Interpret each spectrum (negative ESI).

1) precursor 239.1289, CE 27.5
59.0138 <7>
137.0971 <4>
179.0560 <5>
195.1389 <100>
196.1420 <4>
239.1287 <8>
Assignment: The ion is C13H19O4-. Estimated probability 1.00.
Peak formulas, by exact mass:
- 59.0138 C2H3O2-
- 195.1389 C12H19O2- (CO2 lost)
- 239.1287 C13H19O4- precursor

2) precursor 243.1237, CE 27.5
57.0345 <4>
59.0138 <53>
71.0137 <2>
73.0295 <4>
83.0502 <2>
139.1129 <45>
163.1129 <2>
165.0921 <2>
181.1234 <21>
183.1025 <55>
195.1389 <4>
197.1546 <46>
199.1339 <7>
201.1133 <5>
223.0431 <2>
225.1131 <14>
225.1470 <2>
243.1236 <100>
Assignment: The ion is C12H19O5-. Estimated probability 1.00.
Peak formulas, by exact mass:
- 57.0345 C3H5O-
- 59.0138 C2H3O2-
- 71.0137 C3H3O2-
- 73.0295 C3H5O2-
- 139.1129 C9H15O-
- 181.1234 C11H17O2- (CH2O3 lost)
- 183.1025 C10H15O3- (C2H4O2 lost)
- 199.1339 C11H19O3- (CO2 lost)
- 201.1133 C10H17O4- (C2H2O lost)
- 225.1131 C12H17O4- (H2O lost)
- 243.1236 C12H19O5- precursor

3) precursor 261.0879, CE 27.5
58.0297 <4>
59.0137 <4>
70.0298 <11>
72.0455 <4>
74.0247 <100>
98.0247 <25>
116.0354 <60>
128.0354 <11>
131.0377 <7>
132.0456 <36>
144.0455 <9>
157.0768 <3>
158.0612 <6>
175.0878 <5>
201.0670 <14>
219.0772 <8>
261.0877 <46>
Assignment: The ion is C13H13N2O4-. Estimated probability 1.00.
Peak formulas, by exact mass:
- 70.0298 C3H4NO-
- 74.0247 C2H4NO2-
- 98.0247 C4H4NO2-
- 116.0354 C4H6NO3-
- 128.0354 C5H6NO3-
- 132.0456 C8H6NO-
- 144.0455 C9H6NO-
- 158.0612 C10H8NO-
- 175.0878 C10H11N2O- (C3H2O3 lost)
- 201.0670 C11H9N2O2- (C2H4O2 lost)
- 261.0877 C13H13N2O4- precursor

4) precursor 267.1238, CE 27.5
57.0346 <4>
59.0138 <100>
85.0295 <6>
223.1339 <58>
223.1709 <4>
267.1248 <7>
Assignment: Likely formula C14H20O5 ([M-H]-, ion C14H19O5-). Estimated probability 0.98.
Peak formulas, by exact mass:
- 57.0346 C3H5O-
- 59.0138 C2H3O2-
- 85.0295 C4H5O2-
- 223.1339 C13H19O3- (CO2 lost)
- 267.1248 C14H19O5- precursor

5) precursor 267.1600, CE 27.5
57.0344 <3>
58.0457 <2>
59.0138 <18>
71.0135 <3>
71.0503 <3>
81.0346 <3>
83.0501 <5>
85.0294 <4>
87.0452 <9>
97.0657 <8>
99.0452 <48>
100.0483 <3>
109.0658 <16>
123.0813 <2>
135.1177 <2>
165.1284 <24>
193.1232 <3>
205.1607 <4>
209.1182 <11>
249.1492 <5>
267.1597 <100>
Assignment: Likely formula C15H24O4 ([M-H]-, ion C15H23O4-). Estimated probability 0.98.
Possible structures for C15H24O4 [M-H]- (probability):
- Phallac acid B, CC(=CC(=O)O)CCC=C(C)CCC(=O)C(C)(C)O 11%
- CC(=CC(=O)O)CCC1OC1(C)CCC1OC1(C)C 6%
- CC(C=CC1C(C(C)(C)O)CCC1(C)O)=CC(=O)O (in silico) 4%
- none of these 79%
Peak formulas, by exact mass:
- 57.0344 C3H5O-
- 59.0138 C2H3O2-
- 71.0135 C3H3O2-
- 71.0503 C4H7O-
- 81.0346 C5H5O-
- 83.0501 C5H7O-
- 85.0294 C4H5O2-
- 87.0452 C4H7O2-
- 97.0657 C6H9O-
- 99.0452 C5H7O2-
- 109.0658 C7H9O-
- 123.0813 C8H11O-
- 135.1177 C10H15-
- 165.1284 C11H17O-
- 193.1232 C12H17O2- (C3H6O2 lost)
- 205.1607 C14H21O- (CH2O3 lost)
- 209.1182 C12H17O3- (C3H6O lost)
- 267.1597 C15H23O4- precursor

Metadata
Organism listed for the study: Sedum alfredii
Mass spectrometer: Q Exactive
Dataset: Reference metabolome of Sedum alfredii, several tissues, redundant spectra removed
